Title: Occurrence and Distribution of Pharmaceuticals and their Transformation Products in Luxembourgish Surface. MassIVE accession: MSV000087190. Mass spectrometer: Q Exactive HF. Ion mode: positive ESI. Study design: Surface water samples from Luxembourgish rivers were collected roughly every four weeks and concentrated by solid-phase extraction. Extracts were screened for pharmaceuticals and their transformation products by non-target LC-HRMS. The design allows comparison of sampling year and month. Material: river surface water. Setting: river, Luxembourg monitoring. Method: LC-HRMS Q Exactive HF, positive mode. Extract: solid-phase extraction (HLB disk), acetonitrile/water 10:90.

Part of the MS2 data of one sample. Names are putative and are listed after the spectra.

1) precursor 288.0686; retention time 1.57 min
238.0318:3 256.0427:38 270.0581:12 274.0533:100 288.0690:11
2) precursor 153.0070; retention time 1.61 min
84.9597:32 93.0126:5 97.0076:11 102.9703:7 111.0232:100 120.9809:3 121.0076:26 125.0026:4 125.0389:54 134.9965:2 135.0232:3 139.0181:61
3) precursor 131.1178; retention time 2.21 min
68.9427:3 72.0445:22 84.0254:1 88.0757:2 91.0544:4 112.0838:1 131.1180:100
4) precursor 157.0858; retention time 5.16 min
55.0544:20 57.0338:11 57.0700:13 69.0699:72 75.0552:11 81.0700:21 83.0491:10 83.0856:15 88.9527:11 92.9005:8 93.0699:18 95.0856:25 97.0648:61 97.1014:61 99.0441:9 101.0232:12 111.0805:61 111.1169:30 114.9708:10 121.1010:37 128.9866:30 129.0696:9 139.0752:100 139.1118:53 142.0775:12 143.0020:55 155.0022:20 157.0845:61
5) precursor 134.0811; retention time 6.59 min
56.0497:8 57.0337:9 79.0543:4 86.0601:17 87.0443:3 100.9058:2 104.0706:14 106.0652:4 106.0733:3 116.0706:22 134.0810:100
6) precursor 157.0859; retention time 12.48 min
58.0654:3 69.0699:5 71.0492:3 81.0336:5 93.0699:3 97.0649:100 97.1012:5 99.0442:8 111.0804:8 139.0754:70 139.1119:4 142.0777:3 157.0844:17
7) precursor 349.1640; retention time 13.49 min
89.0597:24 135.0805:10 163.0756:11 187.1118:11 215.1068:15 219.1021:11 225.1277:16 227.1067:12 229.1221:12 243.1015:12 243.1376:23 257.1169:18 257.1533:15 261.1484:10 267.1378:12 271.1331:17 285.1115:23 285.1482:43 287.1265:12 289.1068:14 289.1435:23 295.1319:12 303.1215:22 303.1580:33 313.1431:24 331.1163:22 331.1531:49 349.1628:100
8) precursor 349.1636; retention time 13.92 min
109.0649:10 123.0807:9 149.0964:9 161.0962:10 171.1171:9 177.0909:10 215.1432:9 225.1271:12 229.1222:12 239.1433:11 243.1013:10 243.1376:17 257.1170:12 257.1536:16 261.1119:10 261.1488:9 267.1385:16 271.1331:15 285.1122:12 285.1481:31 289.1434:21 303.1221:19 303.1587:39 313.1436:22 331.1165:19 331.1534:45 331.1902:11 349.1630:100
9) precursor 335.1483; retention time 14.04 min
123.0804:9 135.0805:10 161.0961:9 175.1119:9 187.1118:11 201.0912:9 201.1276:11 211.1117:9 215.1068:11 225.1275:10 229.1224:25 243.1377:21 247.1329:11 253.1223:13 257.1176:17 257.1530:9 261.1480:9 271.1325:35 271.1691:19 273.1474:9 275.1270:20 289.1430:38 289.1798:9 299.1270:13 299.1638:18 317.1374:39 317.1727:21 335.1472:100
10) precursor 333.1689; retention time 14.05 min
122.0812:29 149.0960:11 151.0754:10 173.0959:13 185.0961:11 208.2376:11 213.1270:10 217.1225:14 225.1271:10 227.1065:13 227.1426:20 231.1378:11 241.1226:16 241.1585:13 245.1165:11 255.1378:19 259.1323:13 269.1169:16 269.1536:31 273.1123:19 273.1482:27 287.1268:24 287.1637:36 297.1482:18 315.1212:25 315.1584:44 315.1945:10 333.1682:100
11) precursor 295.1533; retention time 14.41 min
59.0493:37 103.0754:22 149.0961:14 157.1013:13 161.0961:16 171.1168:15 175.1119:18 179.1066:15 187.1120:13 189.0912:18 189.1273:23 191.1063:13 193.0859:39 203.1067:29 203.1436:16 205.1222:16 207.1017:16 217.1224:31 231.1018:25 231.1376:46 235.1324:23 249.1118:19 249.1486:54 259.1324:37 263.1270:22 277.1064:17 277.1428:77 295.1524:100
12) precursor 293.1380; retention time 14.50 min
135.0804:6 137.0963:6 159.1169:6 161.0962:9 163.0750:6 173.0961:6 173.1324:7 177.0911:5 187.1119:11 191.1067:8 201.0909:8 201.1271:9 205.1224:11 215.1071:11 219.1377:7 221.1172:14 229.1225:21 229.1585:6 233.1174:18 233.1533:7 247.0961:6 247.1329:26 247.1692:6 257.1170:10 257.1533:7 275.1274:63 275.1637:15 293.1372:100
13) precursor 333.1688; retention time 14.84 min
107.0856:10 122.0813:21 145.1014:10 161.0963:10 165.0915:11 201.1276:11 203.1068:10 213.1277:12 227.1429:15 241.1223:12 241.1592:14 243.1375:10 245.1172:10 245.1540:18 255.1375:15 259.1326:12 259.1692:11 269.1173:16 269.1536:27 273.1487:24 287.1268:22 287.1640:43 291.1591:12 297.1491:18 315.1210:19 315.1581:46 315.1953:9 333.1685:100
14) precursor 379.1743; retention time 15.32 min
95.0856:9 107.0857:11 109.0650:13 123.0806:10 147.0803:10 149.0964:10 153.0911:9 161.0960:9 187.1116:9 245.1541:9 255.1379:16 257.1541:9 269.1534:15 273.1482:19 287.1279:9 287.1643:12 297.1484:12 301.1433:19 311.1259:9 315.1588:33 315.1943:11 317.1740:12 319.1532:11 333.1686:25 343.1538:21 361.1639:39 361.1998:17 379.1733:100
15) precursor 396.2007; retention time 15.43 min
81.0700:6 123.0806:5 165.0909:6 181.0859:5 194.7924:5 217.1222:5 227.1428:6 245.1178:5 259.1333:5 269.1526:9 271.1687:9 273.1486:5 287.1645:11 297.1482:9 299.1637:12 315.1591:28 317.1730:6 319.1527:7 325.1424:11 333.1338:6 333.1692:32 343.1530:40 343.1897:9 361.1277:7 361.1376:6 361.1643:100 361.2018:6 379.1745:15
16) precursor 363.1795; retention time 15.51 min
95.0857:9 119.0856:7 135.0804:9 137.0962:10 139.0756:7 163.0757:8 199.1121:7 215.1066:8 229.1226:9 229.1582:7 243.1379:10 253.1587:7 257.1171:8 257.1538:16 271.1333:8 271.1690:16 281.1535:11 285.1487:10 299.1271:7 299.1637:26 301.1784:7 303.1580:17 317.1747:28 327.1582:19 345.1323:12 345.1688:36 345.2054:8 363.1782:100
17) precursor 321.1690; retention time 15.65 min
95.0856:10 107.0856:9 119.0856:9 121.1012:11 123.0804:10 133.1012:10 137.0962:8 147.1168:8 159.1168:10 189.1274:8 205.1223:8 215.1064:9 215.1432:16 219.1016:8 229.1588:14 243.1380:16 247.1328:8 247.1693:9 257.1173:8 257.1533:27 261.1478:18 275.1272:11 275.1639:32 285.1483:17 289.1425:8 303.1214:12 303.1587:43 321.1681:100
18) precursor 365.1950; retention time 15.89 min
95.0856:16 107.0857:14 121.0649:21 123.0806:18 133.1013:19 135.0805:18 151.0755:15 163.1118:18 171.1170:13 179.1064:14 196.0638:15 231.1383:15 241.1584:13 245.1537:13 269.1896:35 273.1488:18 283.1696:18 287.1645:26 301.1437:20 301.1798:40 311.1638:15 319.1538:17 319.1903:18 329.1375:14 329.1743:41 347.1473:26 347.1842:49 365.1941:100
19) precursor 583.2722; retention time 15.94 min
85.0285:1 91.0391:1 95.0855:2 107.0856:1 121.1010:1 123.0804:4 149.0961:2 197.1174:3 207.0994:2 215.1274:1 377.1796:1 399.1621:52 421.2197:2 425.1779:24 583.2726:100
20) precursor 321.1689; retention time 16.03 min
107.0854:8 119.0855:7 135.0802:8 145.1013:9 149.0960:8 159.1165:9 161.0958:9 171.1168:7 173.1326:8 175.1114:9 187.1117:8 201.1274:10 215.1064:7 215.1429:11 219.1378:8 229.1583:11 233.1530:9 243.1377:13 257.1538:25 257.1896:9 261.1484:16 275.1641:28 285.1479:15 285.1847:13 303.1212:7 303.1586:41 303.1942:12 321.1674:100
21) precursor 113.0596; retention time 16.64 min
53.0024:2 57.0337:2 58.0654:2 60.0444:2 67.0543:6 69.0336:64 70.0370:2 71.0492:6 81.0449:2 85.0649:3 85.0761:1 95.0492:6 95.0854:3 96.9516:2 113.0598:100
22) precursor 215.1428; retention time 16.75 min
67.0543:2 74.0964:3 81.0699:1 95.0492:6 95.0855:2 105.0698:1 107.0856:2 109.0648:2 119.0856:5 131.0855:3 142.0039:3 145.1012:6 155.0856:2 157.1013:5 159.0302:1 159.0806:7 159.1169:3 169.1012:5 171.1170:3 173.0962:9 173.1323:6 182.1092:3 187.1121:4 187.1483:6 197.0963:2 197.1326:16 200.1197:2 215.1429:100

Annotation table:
1 (288.0686): Best ion formula, uncertain: C15H14NO3S+.
Fragment ions: m/z 256.0427 C14H10NO2S+ (CH4O lost); m/z 270.0581 C15H12NO2S+ (H2O lost); m/z 274.0533 C14H12NO3S+ (CH2 lost); m/z 288.0690 C15H14NO3S+ precursor
2 (153.0070): Not annotated.
3 (131.1178): The ion is C6H15N2O+.
Fragment ions: m/z 72.0445 C3H6NO+ (C3H9N lost); m/z 88.0757 C4H10NO+ (C2H5N lost); m/z 131.1180 C6H15N2O+ precursor
Structure candidates for C6H15N2O [M]+, most likely first: 0.13 dimethylcarbamoyl(trimethyl)azanium, CN(C)C(=O)[N+](C)(C)C; 0.87 other
4 (157.0858): The ion is C8H13O3+.
Fragment ions: m/z 55.0544 C4H7+; m/z 57.0338 C3H5O+; m/z 57.0700 C4H9+; m/z 69.0699 C5H9+ (C3H4O3 lost); m/z 81.0700 C6H9+ (C2H4O3 lost); m/z 83.0491 C5H7O+ (C3H6O2 lost); m/z 83.0856 C6H11+ (C2H2O3 lost); m/z 93.0699 C7H9+ (CH2O2 + H2O lost); m/z 95.0856 C7H11+ (CH2O3 lost); m/z 97.0648 C6H9O+ (C2H4O2 lost); m/z 99.0441 C5H7O2+ (C3H6O lost); m/z 101.0232 C4H5O3+ (C4H8 lost); m/z 111.0805 C7H11O+ (CH2O2 lost); m/z 139.0752 C8H11O2+ (H2O lost); m/z 157.0845 C8H13O3+ precursor
5 (134.0811): No annotation.
6 (157.0859): The ion is C8H13O3+.
Fragment ions: m/z 69.0699 C5H9+ (C3H4O3 lost); m/z 81.0336 C5H5O+ (C3H8O2 lost); m/z 97.0649 C6H9O+ (C2H4O2 lost); m/z 99.0442 C5H7O2+ (C3H6O lost); m/z 111.0804 C7H11O+ (CH2O2 lost); m/z 139.0754 C8H11O2+ (H2O lost); m/z 157.0844 C8H13O3+ precursor
7 (349.1640): Ion C19H25O6+, likely [M+H]+ of C19H24O6; structure open.
Fragment ions: m/z 89.0597 C4H9O2+; m/z 135.0805 C9H11O+; m/z 163.0756 C10H11O2+; m/z 187.1118 C13H15O+; m/z 215.1068 C14H15O2+; m/z 219.1021 C13H15O3+; m/z 225.1277 C16H17O+; m/z 227.1067 C15H15O2+; m/z 229.1221 C15H17O2+; m/z 243.1015 C15H15O3+; m/z 243.1376 C16H19O2+; m/z 257.1169 C16H17O3+ (C3H8O3 lost); m/z 257.1533 C17H21O2+ (C2H4O4 lost); m/z 261.1484 C16H21O3+ (C3H4O3 lost); m/z 267.1378 C18H19O2+ (CH6O4 lost); m/z 271.1331 C17H19O3+ (C2H6O3 lost); m/z 285.1115 C17H17O4+ (C2H8O2 lost); m/z 285.1482 C18H21O3+ (CH2O2 + H2O lost); m/z 289.1068 C16H17O5+ (C3H8O lost); m/z 289.1435 C17H21O4+ (C2H4O2 lost); m/z 295.1319 C19H19O3+ (3 H2O lost); m/z 313.1431 C19H21O4+ (2 H2O lost); m/z 331.1531 C19H23O5+ (H2O lost); m/z 349.1628 C19H25O6+ precursor
8 (349.1636): Ion C19H25O6+, likely [M+H]+ of C19H24O6; structure open.
Fragment ions: m/z 109.0649 C7H9O+; m/z 123.0807 C8H11O+; m/z 149.0964 C10H13O+; m/z 161.0962 C11H13O+; m/z 171.1171 C13H15+; m/z 177.0909 C11H13O2+; m/z 215.1432 C15H19O+; m/z 225.1271 C16H17O+; m/z 229.1222 C15H17O2+; m/z 239.1433 C17H19O+; m/z 243.1013 C15H15O3+; m/z 243.1376 C16H19O2+; m/z 257.1170 C16H17O3+ (C3H8O3 lost); m/z 257.1536 C17H21O2+ (C2H4O4 lost); m/z 261.1119 C15H17O4+ (C4H8O2 lost); m/z 261.1488 C16H21O3+ (C3H4O3 lost); m/z 267.1385 C18H19O2+ (CH6O4 lost); m/z 271.1331 C17H19O3+ (C2H6O3 lost); m/z 285.1122 C17H17O4+ (C2H8O2 lost); m/z 285.1481 C18H21O3+ (CH2O2 + H2O lost); m/z 289.1434 C17H21O4+ (C2H4O2 lost); m/z 303.1221 C17H19O5+ (C2H6O lost); m/z 303.1587 C18H23O4+ (CH2O2 lost); m/z 313.1436 C19H21O4+ (2 H2O lost); m/z 331.1534 C19H23O5+ (H2O lost); m/z 349.1630 C19H25O6+ precursor
9 (335.1483): Ion C18H23O6+, likely [M+H]+ of C18H22O6; structure open.
Fragment ions: m/z 123.0804 C8H11O+; m/z 135.0805 C9H11O+; m/z 161.0961 C11H13O+; m/z 175.1119 C12H15O+; m/z 187.1118 C13H15O+; m/z 201.0912 C13H13O2+; m/z 201.1276 C14H17O+; m/z 211.1117 C15H15O+; m/z 215.1068 C14H15O2+; m/z 225.1275 C16H17O+; m/z 229.1224 C15H17O2+; m/z 243.1377 C16H19O2+ (C2H4O4 lost); m/z 247.1329 C15H19O3+ (C3H4O3 lost); m/z 253.1223 C17H17O2+ (CH6O4 lost); m/z 257.1176 C16H17O3+ (C2H6O3 lost); m/z 257.1530 C17H21O2+ (CH2O4 lost); m/z 261.1480 C16H21O3+ (C2H2O3 lost); m/z 271.1325 C17H19O3+ (CH2O2 + H2O lost); m/z 275.1270 C16H19O4+ (C2H4O2 lost); m/z 289.1430 C17H21O4+ (CH2O2 lost); m/z 299.1270 C18H19O4+ (2 H2O lost); m/z 317.1374 C18H21O5+ (H2O lost); m/z 335.1472 C18H23O6+ precursor
10 (333.1689): The ion is C19H25O5+.
Fragment ions: m/z 149.0960 C10H13O+; m/z 151.0754 C9H11O2+; m/z 173.0959 C12H13O+; m/z 185.0961 C13H13O+; m/z 213.1270 C15H17O+; m/z 217.1225 C14H17O2+; m/z 225.1271 C16H17O+; m/z 227.1065 C15H15O2+; m/z 227.1426 C16H19O+; m/z 231.1378 C15H19O2+; m/z 241.1226 C16H17O2+ (C3H8O3 lost); m/z 241.1585 C17H21O+ (C2H4O4 lost); m/z 245.1165 C15H17O3+ (C4H8O2 lost); m/z 255.1378 C17H19O2+ (C2H6O3 lost); m/z 259.1323 C16H19O3+ (C3H6O2 lost); m/z 269.1169 C17H17O3+ (C2H8O2 lost); m/z 269.1536 C18H21O2+ (CH2O2 + H2O lost); m/z 273.1123 C16H17O4+ (C3H8O lost); m/z 273.1482 C17H21O3+ (C2H4O2 lost); m/z 287.1268 C17H19O4+ (C2H6O lost); m/z 287.1637 C18H23O3+ (CH2O2 lost); m/z 297.1482 C19H21O3+ (2 H2O lost); m/z 315.1584 C19H23O4+ (H2O lost); m/z 333.1682 C19H25O5+ precursor
11 (295.1533): Ion C16H23O5+, likely [M+H]+ of C16H22O5; structure open.
Fragment ions: m/z 59.0493 C3H7O+; m/z 103.0754 C5H11O2+; m/z 149.0961 C10H13O+; m/z 157.1013 C12H13+; m/z 161.0961 C11H13O+; m/z 171.1168 C13H15+; m/z 175.1119 C12H15O+; m/z 179.1066 C11H15O2+; m/z 187.1120 C13H15O+; m/z 189.0912 C12H13O2+; m/z 189.1273 C13H17O+; m/z 191.1063 C12H15O2+; m/z 193.0859 C11H13O3+; m/z 203.1067 C13H15O2+ (C3H8O3 lost); m/z 203.1436 C14H19O+ (C2H4O4 lost); m/z 205.1222 C13H17O2+ (C3H6O3 lost); m/z 207.1017 C12H15O3+ (C4H8O2 lost); m/z 217.1224 C14H17O2+ (C2H6O3 lost); m/z 231.1018 C14H15O3+ (C2H8O2 lost); m/z 231.1376 C15H19O2+ (CH2O2 + H2O lost); m/z 235.1324 C14H19O3+ (C2H4O2 lost); m/z 249.1118 C14H17O4+ (C2H6O lost); m/z 249.1486 C15H21O3+ (CH2O2 lost); m/z 259.1324 C16H19O3+ (2 H2O lost); m/z 263.1270 C15H19O4+ (CH4O lost); m/z 277.1428 C16H21O4+ (H2O lost); m/z 295.1524 C16H23O5+ precursor
12 (293.1380): The ion is C16H21O5+.
Fragment ions: m/z 135.0804 C9H11O+; m/z 137.0963 C9H13O+; m/z 159.1169 C12H15+; m/z 161.0962 C11H13O+; m/z 163.0750 C10H11O2+; m/z 173.0961 C12H13O+; m/z 173.1324 C13H17+; m/z 177.0911 C11H13O2+; m/z 187.1119 C13H15O+; m/z 191.1067 C12H15O2+; m/z 201.0909 C13H13O2+ (C3H8O3 lost); m/z 201.1271 C14H17O+ (C2H4O4 lost); m/z 205.1224 C13H17O2+ (C3H4O3 lost); m/z 215.1071 C14H15O2+ (C2H6O3 lost); m/z 219.1377 C14H19O2+ (C2H2O3 lost); m/z 221.1172 C13H17O3+ (C3H4O2 lost); m/z 229.1225 C15H17O2+ (CH2O2 + H2O lost); m/z 233.1174 C14H17O3+ (C2H4O2 lost); m/z 247.0961 C14H15O4+ (C2H6O lost); m/z 247.1329 C15H19O3+ (CH2O2 lost); m/z 257.1170 C16H17O3+ (2 H2O lost); m/z 275.1274 C16H19O4+ (H2O lost); m/z 293.1372 C16H21O5+ precursor
13 (333.1688): The ion is C19H25O5+.
Fragment ions: m/z 107.0856 C8H11+; m/z 145.1014 C11H13+; m/z 161.0963 C11H13O+; m/z 165.0915 C10H13O2+; m/z 201.1276 C14H17O+; m/z 203.1068 C13H15O2+; m/z 213.1277 C15H17O+; m/z 227.1429 C16H19O+; m/z 241.1223 C16H17O2+ (C3H8O3 lost); m/z 241.1592 C17H21O+ (C2H4O4 lost); m/z 243.1375 C16H19O2+ (C3H6O3 lost); m/z 245.1172 C15H17O3+ (C4H8O2 lost); m/z 245.1540 C16H21O2+ (C3H4O3 lost); m/z 255.1375 C17H19O2+ (C2H6O3 lost); m/z 259.1326 C16H19O3+ (C3H6O2 lost); m/z 259.1692 C17H23O2+ (C2H2O3 lost); m/z 269.1173 C17H17O3+ (C2H8O2 lost); m/z 269.1536 C18H21O2+ (CH2O2 + H2O lost); m/z 273.1487 C17H21O3+ (C2H4O2 lost); m/z 287.1268 C17H19O4+ (C2H6O lost); m/z 287.1640 C18H23O3+ (CH2O2 lost); m/z 291.1591 C17H23O4+ (C2H2O lost); m/z 297.1491 C19H21O3+ (2 H2O lost); m/z 315.1581 C19H23O4+ (H2O lost); m/z 333.1685 C19H25O5+ precursor
14 (379.1743): Ion C20H27O7+, likely [M+H]+ of C20H26O7; structure open.
Fragment ions: m/z 95.0856 C7H11+; m/z 107.0857 C8H11+; m/z 109.0650 C7H9O+; m/z 123.0806 C8H11O+; m/z 147.0803 C10H11O+; m/z 149.0964 C10H13O+; m/z 153.0911 C9H13O2+; m/z 161.0960 C11H13O+; m/z 187.1116 C13H15O+; m/z 245.1541 C16H21O2+; m/z 255.1379 C17H19O2+; m/z 257.1541 C17H21O2+; m/z 269.1534 C18H21O2+; m/z 273.1482 C17H21O3+; m/z 287.1279 C17H19O4+ (C3H8O3 lost); m/z 287.1643 C18H23O3+ (C2H4O4 lost); m/z 297.1484 C19H21O3+ (CH6O4 lost); m/z 301.1433 C18H21O4+ (C2H6O3 lost); m/z 315.1588 C19H23O4+ (CH2O2 + H2O lost); m/z 317.1740 C19H25O4+ (CH2O3 lost); m/z 319.1532 C18H23O5+ (C2H4O2 lost); m/z 333.1686 C19H25O5+ (CH2O2 lost); m/z 343.1538 C20H23O5+ (2 H2O lost); m/z 361.1639 C20H25O6+ (H2O lost); m/z 379.1733 C20H27O7+ precursor
Structure candidates for C20H26O7 [M+H]+, most likely first: 0.08 Chaparrinone, CC1=CC(=O)C(O)C2(C)C1CC1OC(=O)CC3C(C)C(O)C4(O)OCC13C42; 0.03 C=C(C)C1(O)OC2CC3(C)OC(=CC3=O)C(C)C(OC)C3OC(=O)C1(C)C23; 0.89 other
15 (396.2007): Ion C20H30NO7+, likely [M+NH4]+ of C20H26O7; structure open.
Fragment ions: m/z 81.0700 C6H9+; m/z 123.0806 C8H11O+; m/z 165.0909 C10H13O2+; m/z 181.0859 C10H13O3+; m/z 217.1222 C14H17O2+; m/z 227.1428 C16H19O+; m/z 245.1178 C15H17O3+; m/z 259.1333 C16H19O3+; m/z 271.1687 C18H23O2+; m/z 273.1486 C17H21O3+; m/z 287.1645 C18H23O3+; m/z 297.1482 C19H21O3+ (CH9NO4 lost); m/z 299.1637 C19H23O3+ (CH7NO4 lost); m/z 315.1591 C19H23O4+ (CH7NO3 lost); m/z 325.1424 C20H21O4+ (H9NO3 lost); m/z 333.1338 C18H21O6+ (C2H9NO lost); m/z 333.1692 C19H25O5+ (CH5NO2 lost); m/z 343.1530 C20H23O5+ (2 H2O + NH3 lost); m/z 361.1643 C20H25O6+ (H2O + NH3 lost); m/z 379.1745 C20H27O7+ (NH3 lost)
16 (363.1795): Unassigned.
17 (321.1690): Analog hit: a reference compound | CC(C(=O)O)=C1CCC2(C)CCC(=O)C(C)C2C1=O | [M+H]+ | delta +56.0262 | +C3H4O. Formula C18H24O5, [M+H]+. The scaffold is a hypothesis.
Fragment ions: m/z 95.0856 C7H11+; m/z 107.0856 C8H11+; m/z 119.0856 C9H11+; m/z 121.1012 C9H13+; m/z 123.0804 C8H11O+; m/z 133.1012 C10H13+; m/z 137.0962 C9H13O+; m/z 147.1168 C11H15+; m/z 159.1168 C12H15+; m/z 189.1274 C13H17O+; m/z 205.1223 C13H17O2+; m/z 215.1064 C14H15O2+; m/z 215.1432 C15H19O+; m/z 229.1588 C16H21O+ (C2H4O4 lost); m/z 247.1328 C15H19O3+ (C3H6O2 lost); m/z 247.1693 C16H23O2+ (C2H2O3 lost); m/z 257.1533 C17H21O2+ (CH2O2 + H2O lost); m/z 261.1478 C16H21O3+ (C2H4O2 lost); m/z 275.1639 C17H23O3+ (CH2O2 lost); m/z 285.1483 C18H21O3+ (2 H2O lost); m/z 303.1587 C18H23O4+ (H2O lost); m/z 321.1681 C18H25O5+ precursor
18 (365.1950): Ion C20H29O6+, likely [M+H]+ of C20H28O6; structure open.
Fragment ions: m/z 95.0856 C7H11+; m/z 107.0857 C8H11+; m/z 121.0649 C8H9O+; m/z 123.0806 C8H11O+; m/z 133.1013 C10H13+; m/z 135.0805 C9H11O+; m/z 151.0755 C9H11O2+; m/z 163.1118 C11H15O+; m/z 171.1170 C13H15+; m/z 179.1064 C11H15O2+; m/z 231.1383 C15H19O2+; m/z 241.1584 C17H21O+; m/z 245.1537 C16H21O2+; m/z 269.1896 C19H25O+ (CH4O5 lost); m/z 273.1488 C17H21O3+ (C3H8O3 lost); m/z 283.1696 C19H23O2+ (CH6O4 lost); m/z 287.1645 C18H23O3+ (C2H6O3 lost); m/z 301.1437 C18H21O4+ (C2H8O2 lost); m/z 301.1798 C19H25O3+ (CH2O2 + H2O lost); m/z 311.1638 C20H23O3+ (3 H2O lost); m/z 319.1538 C18H23O5+ (C2H6O lost); m/z 319.1903 C19H27O4+ (CH2O2 lost); m/z 329.1743 C20H25O4+ (2 H2O lost); m/z 347.1842 C20H27O5+ (H2O lost); m/z 365.1941 C20H29O6+ precursor
19 (583.2722): Ion C27H44NaO12+, likely [M+Na]+ of C27H44O12; structure open.
Fragment ions: m/z 123.0804 C8H11O+; m/z 149.0961 C10H13O+; m/z 197.1174 C11H17O3+; m/z 399.1621 C17H28NaO9+; m/z 425.1779 C19H30NaO9+; m/z 583.2726 C27H44NaO12+ precursor
20 (321.1689): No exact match. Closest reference: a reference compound, CC(C(=O)O)=C1CCC2(C)CCC(=O)C(C)C2C1=O ([M+H]+ 265.1434), shifted by +56.0262 (+C3H4O). Ion C18H25O5+, neutral C18H24O5. The link is tentative.
Fragment ions: m/z 107.0854 C8H11+; m/z 119.0855 C9H11+; m/z 135.0802 C9H11O+; m/z 145.1013 C11H13+; m/z 149.0960 C10H13O+; m/z 159.1165 C12H15+; m/z 161.0958 C11H13O+; m/z 173.1326 C13H17+; m/z 175.1114 C12H15O+; m/z 187.1117 C13H15O+; m/z 201.1274 C14H17O+; m/z 215.1064 C14H15O2+; m/z 215.1429 C15H19O+; m/z 219.1378 C14H19O2+; m/z 229.1583 C16H21O+ (C2H4O4 lost); m/z 233.1530 C15H21O2+ (C3H4O3 lost); m/z 257.1538 C17H21O2+ (CH2O2 + H2O lost); m/z 261.1484 C16H21O3+ (C2H4O2 lost); m/z 275.1641 C17H23O3+ (CH2O2 lost); m/z 285.1479 C18H21O3+ (2 H2O lost); m/z 303.1586 C18H23O4+ (H2O lost); m/z 321.1674 C18H25O5+ precursor
21 (113.0596): The ion is C6H9O2+.
Fragment ions: m/z 67.0543 C5H7+ (CH2O2 lost); m/z 69.0336 C4H5O+ (C2H4O lost); m/z 71.0492 C4H7O+ (C2H2O lost); m/z 85.0649 C5H9O+ (CO lost); m/z 95.0492 C6H7O+ (H2O lost); m/z 113.0598 C6H9O2+ precursor
22 (215.1428): The ion is C15H19O+.
Fragment ions: m/z 67.0543 C5H7+; m/z 81.0699 C6H9+; m/z 95.0492 C6H7O+; m/z 95.0855 C7H11+; m/z 105.0698 C8H9+; m/z 107.0856 C8H11+; m/z 109.0648 C7H9O+; m/z 119.0856 C9H11+ (C6H8O lost); m/z 131.0855 C10H11+ (C5H8O lost); m/z 145.1012 C11H13+ (C4H6O lost); m/z 155.0856 C12H11+ (C3H8O lost); m/z 157.1013 C12H13+ (C3H6O lost); m/z 159.0806 C11H11O+ (C4H8 lost); m/z 159.1169 C12H15+ (C3H4O lost); m/z 169.1012 C13H13+ (C2H6O lost); m/z 171.1170 C13H15+ (C2H4O lost); m/z 173.0962 C12H13O+ (C3H6 lost); m/z 173.1323 C13H17+ (C2H2O lost); m/z 182.1092 C14H14+•; m/z 187.1121 C13H15O+ (C2H4 lost); m/z 187.1483 C14H19+ (CO lost); m/z 197.1326 C15H17+ (H2O lost); m/z 200.1197 C14H16O+•; m/z 215.1429 C15H19O+ precursor
